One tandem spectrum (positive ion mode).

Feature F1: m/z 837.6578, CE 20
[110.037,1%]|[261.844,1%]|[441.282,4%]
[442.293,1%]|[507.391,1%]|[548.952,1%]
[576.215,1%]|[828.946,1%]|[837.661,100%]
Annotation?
Sitoindoside I, CCCCCCCCCCCCCCCC(=O)OCC1OC(OC2CCC3(C)C(=CCC4C3CCC3(C)C(C(C)CCC(CC)C(C)C)CCC43)C2)C(O)C(O)C1O or a close isomer (C51H90O7, [M+Na]+). Another ion of the same compound would help confirm this. (p = 0.93). Observed at 6.4 min.

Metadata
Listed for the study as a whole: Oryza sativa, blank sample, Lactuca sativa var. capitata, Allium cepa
MS platform: Waters Xevo G2 Q-Tof
Run details: biomaterial provider: National BioResource Project; tissue: caryopsis; strain: W1185; organism: Oryza glumipatula
Title: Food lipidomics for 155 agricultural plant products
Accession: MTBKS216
